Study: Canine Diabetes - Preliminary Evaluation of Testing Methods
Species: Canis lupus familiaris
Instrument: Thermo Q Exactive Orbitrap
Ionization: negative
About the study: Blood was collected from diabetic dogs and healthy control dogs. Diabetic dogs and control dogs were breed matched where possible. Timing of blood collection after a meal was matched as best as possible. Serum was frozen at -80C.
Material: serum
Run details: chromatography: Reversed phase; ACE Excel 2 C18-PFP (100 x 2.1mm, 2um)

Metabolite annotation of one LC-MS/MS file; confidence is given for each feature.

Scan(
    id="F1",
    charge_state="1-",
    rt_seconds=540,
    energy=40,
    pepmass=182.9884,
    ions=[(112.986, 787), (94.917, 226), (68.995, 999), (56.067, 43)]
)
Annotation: Composition C3HF6O2-; not identified further. Likely class: Organooxygen compounds.
Peak assignments: m/z 112.986 C2F3O2- | m/z 68.995 CF3-

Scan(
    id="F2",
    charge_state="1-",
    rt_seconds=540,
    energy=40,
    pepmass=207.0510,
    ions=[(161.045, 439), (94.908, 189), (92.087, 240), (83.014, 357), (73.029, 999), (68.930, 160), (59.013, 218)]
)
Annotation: Composition C7H11O7-; not identified further.
Peak assignments: m/z 161.045 C6H9O5- | m/z 83.014 C4H3O2- | m/z 73.029 C3H5O2- | m/z 59.013 C2H3O2-

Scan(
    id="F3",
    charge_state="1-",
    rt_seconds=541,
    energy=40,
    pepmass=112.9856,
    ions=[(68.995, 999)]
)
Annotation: Composition C2F3O2-; not identified further. Likely class: Carboxylic acids and derivatives. May be an in-source fragment.
Peak assignments: m/z 68.995 CF3-

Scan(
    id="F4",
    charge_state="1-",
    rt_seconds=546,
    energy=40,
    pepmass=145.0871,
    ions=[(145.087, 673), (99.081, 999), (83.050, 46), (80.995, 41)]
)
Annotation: Composition C7H13O3-; not identified further.
Peak assignments: m/z 145.087 C7H13O3- (precursor) | m/z 99.081 C6H11O- | m/z 83.050 C5H7O-

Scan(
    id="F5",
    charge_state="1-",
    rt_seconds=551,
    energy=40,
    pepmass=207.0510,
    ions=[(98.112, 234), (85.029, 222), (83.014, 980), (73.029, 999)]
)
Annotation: Composition C7H11O7-; not identified further.
Peak assignments: m/z 85.029 C4H5O2- | m/z 83.014 C4H3O2- | m/z 73.029 C3H5O2-

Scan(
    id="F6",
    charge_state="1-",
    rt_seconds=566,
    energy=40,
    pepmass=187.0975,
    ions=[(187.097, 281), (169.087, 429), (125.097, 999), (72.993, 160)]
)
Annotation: C9H15O4-; most likely C9H16O4 as [M-H]-. No structure assigned.
Candidates for C9H16O4 [M-H]-, with the chance of each: 0.15 CCCCCC(=O)CC(O)C(=O)O (in silico) | 0.12 Azelaic acid, O=C(O)CCCCCCCC(=O)O | 0.73 other
Peak assignments: m/z 187.097 C9H15O4- (precursor) | m/z 169.087 C9H13O3- | m/z 125.097 C8H13O- | m/z 72.993 C2HO3-

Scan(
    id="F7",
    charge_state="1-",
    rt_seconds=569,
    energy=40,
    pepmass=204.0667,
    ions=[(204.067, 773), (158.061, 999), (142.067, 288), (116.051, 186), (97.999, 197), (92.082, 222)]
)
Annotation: Composition C11H10NO3-; not identified further.
Peak assignments: m/z 204.067 C11H10NO3- (precursor) | m/z 158.061 C10H8NO- | m/z 142.067 C10H8N- | m/z 116.051 C8H6N-

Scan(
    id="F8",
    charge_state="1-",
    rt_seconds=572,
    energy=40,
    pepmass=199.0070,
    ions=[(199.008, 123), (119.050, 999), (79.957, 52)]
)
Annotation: C8H7O4S-; most likely C8H8O4S as [M-H]-. No structure assigned. Likely class: Organic sulfuric acids and derivatives.
Candidates for C8H8O4S [M-H]-, with the chance of each: 0.19 (3-ethenylphenyl)oxidanesulfonic acid, C=Cc1cccc(OS(=O)(=O)O)c1 | 0.10 4-vinylphenol sulfate, C=Cc1ccc(OS(=O)(=O)O)cc1 | 0.04 2-phenylethenyl hydrogen sulfate, O=S(=O)(O)OC=Cc1ccccc1 | 0.67 other
Peak assignments: m/z 199.008 C8H7O4S- (precursor) | m/z 119.050 C8H7O-

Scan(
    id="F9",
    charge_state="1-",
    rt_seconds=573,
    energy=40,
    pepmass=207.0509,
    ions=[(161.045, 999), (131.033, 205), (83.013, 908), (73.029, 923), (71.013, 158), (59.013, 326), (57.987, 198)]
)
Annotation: Composition C7H11O7-; not identified further.
Peak assignments: m/z 161.045 C6H9O5- | m/z 83.013 C4H3O2- | m/z 73.029 C3H5O2- | m/z 71.013 C3H3O2- | m/z 59.013 C2H3O2-

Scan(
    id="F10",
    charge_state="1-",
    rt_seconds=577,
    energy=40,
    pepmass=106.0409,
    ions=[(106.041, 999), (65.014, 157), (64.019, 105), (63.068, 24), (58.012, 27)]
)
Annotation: C5H4N3-; most likely C5H5N3 as [M-H]-. No structure assigned.
Peak assignments: m/z 106.041 C5H4N3- (precursor) | m/z 65.014 C3HN2- | m/z 64.019 C4H2N-

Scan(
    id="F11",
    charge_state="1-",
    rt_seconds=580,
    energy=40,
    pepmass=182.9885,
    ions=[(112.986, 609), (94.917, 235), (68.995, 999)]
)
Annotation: Composition C3HF6O2-; not identified further. Likely class: Organooxygen compounds.
Peak assignments: m/z 112.986 C2F3O2- | m/z 68.995 CF3-

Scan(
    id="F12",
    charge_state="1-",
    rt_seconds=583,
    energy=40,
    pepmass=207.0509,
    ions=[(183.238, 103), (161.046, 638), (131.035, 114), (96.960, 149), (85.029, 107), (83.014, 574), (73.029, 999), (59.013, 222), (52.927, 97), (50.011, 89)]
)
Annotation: Composition C7H11O7-; not identified further.
Peak assignments: m/z 161.046 C6H9O5- | m/z 131.035 C5H7O4- | m/z 85.029 C4H5O2- | m/z 83.014 C4H3O2- | m/z 73.029 C3H5O2- | m/z 59.013 C2H3O2-

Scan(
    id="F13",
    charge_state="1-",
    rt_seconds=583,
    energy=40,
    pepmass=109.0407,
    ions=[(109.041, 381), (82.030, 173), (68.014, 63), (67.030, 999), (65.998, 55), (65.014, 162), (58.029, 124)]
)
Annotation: C5H5N2O-; most likely C5H6N2O as [M-H]-. No structure assigned.
Candidates for C5H6N2O [M-H]-, with the chance of each: 0.31 N-[(Z)-2-cyanoethenyl]acetamide, CC(=O)NC=CC#N | 0.12 N-(1-cyanoethenyl)acetamide, C=C(C#N)NC(C)=O | 0.04 1-Acetylimidazole, CC(=O)n1ccnc1 | 0.53 other
Peak assignments: m/z 109.041 C5H5N2O- (precursor) | m/z 82.030 C4H4NO- | m/z 68.014 C3H2NO- | m/z 67.030 C3H3N2- | m/z 65.998 C3NO- | m/z 65.014 C3HN2-

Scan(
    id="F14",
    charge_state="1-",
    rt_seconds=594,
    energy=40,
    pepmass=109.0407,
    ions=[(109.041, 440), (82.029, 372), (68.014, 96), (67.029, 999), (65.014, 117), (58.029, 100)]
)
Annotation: C5H5N2O-; most likely C5H6N2O as [M-H]-. No structure assigned.
Candidates for C5H6N2O [M-H]-, with the chance of each: 0.30 N-[(Z)-2-cyanoethenyl]acetamide, CC(=O)NC=CC#N | 0.12 N-(1-cyanoethenyl)acetamide, C=C(C#N)NC(C)=O | 0.04 1-Acetylimidazole, CC(=O)n1ccnc1 | 0.54 other
Peak assignments: m/z 109.041 C5H5N2O- (precursor) | m/z 82.029 C4H4NO- | m/z 68.014 C3H2NO- | m/z 67.029 C3H3N2- | m/z 65.014 C3HN2-

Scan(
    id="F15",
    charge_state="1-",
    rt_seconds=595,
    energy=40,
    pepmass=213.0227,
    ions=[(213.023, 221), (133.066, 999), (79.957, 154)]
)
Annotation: C9H9O4S-; most likely C9H10O4S as [M-H]-. No structure assigned. Likely class: Organic sulfuric acids and derivatives.
Candidates for C9H10O4S [M-H]-, with the chance of each: 0.13 (4-prop-1-enylphenyl) hydrogen sulfate, CC=Cc1ccc(OS(=O)(=O)O)cc1 (in silico) | 0.87 other
Peak assignments: m/z 213.023 C9H9O4S- (precursor) | m/z 133.066 C9H9O-

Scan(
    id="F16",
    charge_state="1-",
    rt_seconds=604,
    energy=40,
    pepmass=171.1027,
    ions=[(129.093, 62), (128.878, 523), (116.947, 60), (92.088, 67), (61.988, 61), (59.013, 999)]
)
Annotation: Composition C9H15O3-; not identified further.
Peak assignments: m/z 129.093 C7H13O2- | m/z 59.013 C2H3O2-

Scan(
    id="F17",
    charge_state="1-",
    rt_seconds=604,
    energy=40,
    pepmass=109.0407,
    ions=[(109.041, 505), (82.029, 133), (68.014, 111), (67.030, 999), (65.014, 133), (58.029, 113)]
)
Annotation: C5H5N2O-; most likely C5H6N2O as [M-H]-. No structure assigned.
Candidates for C5H6N2O [M-H]-, with the chance of each: 0.43 N-[(Z)-2-cyanoethenyl]acetamide, CC(=O)NC=CC#N | 0.08 N-(1-cyanoethenyl)acetamide, C=C(C#N)NC(C)=O | 0.49 other
Peak assignments: m/z 109.041 C5H5N2O- (precursor) | m/z 82.029 C4H4NO- | m/z 68.014 C3H2NO- | m/z 67.030 C3H3N2- | m/z 65.014 C3HN2-

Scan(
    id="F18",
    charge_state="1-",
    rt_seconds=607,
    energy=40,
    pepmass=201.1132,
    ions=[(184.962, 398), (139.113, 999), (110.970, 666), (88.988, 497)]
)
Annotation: C10H17O4-; most likely C10H18O4 as [M-H]-. No structure assigned.
Candidates for C10H18O4 [M-H]-, with the chance of each: 0.22 Sebacic acid, O=C(O)CCCCCCCCC(=O)O | 0.04 2-(2-ethylhexoxy)-2-oxoacetic acid, CCCCC(CC)COC(=O)C(=O)O | 0.74 other
Peak assignments: m/z 139.113 C9H15O- | m/z 88.988 C2HO4-

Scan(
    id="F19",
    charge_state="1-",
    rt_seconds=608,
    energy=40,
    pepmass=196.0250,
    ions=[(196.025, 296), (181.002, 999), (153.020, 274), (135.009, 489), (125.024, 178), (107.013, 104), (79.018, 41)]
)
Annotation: C8H6NO5-; most likely C8H7NO5 as [M-H]-. No structure assigned.
Candidates for C8H7NO5 [M-H]-, with the chance of each: 0.57 5-Nitrovanillin, COc1cc(C=O)cc([N+](=O)[O-])c1O | 0.43 other
Peak assignments: m/z 196.025 C8H6NO5- (precursor) | m/z 153.020 C7H5O4- | m/z 125.024 C6H5O3- | m/z 79.018 C5H3O-

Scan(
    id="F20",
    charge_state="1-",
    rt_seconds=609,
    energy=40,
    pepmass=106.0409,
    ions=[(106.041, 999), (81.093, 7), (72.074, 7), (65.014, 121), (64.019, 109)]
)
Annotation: C5H4N3-; most likely C5H5N3 as [M-H]-. No structure assigned.
Peak assignments: m/z 106.041 C5H4N3- (precursor) | m/z 65.014 C3HN2- | m/z 64.019 C4H2N-

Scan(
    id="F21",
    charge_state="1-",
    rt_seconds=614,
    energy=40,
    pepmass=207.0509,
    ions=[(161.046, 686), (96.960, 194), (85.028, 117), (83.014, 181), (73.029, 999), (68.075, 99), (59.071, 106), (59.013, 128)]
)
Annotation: Composition C7H11O7-; not identified further.
Peak assignments: m/z 161.046 C6H9O5- | m/z 83.014 C4H3O2- | m/z 73.029 C3H5O2- | m/z 59.013 C2H3O2-

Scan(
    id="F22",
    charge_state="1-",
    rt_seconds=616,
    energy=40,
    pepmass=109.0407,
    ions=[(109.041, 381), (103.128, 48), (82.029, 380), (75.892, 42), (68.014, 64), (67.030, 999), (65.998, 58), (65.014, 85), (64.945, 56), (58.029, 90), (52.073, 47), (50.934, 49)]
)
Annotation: C5H5N2O-; most likely C5H6N2O as [M-H]-. No structure assigned.
Candidates for C5H6N2O [M-H]-, with the chance of each: 0.30 N-[(Z)-2-cyanoethenyl]acetamide, CC(=O)NC=CC#N | 0.12 N-(1-cyanoethenyl)acetamide, C=C(C#N)NC(C)=O | 0.04 1-Acetylimidazole, CC(=O)n1ccnc1 | 0.54 other
Peak assignments: m/z 109.041 C5H5N2O- (precursor) | m/z 82.029 C4H4NO- | m/z 68.014 C3H2NO- | m/z 67.030 C3H3N2- | m/z 65.998 C3NO- | m/z 65.014 C3HN2-

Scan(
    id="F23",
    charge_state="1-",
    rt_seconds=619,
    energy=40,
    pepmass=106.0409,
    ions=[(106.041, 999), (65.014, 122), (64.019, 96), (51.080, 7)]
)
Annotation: C5H4N3-; most likely C5H5N3 as [M-H]-. No structure assigned.
Peak assignments: m/z 106.041 C5H4N3- (precursor) | m/z 65.014 C3HN2- | m/z 64.019 C4H2N-

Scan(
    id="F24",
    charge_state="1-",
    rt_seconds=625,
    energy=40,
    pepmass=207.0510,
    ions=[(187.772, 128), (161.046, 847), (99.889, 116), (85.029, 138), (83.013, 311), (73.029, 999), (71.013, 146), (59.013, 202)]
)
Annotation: Composition C7H11O7-; not identified further.
Peak assignments: m/z 161.046 C6H9O5- | m/z 85.029 C4H5O2- | m/z 83.013 C4H3O2- | m/z 73.029 C3H5O2- | m/z 71.013 C3H3O2- | m/z 59.013 C2H3O2-

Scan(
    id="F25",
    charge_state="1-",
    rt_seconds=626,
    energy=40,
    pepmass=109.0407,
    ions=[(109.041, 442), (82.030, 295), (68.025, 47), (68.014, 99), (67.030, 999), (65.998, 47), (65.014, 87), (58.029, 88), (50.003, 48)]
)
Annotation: C5H5N2O-; most likely C5H6N2O as [M-H]-. No structure assigned.
Candidates for C5H6N2O [M-H]-, with the chance of each: 0.31 N-[(Z)-2-cyanoethenyl]acetamide, CC(=O)NC=CC#N | 0.12 N-(1-cyanoethenyl)acetamide, C=C(C#N)NC(C)=O | 0.04 1-Acetylimidazole, CC(=O)n1ccnc1 | 0.53 other
Peak assignments: m/z 109.041 C5H5N2O- (precursor) | m/z 82.030 C4H4NO- | m/z 68.014 C3H2NO- | m/z 67.030 C3H3N2- | m/z 65.014 C3HN2- | m/z 50.003 C3N-
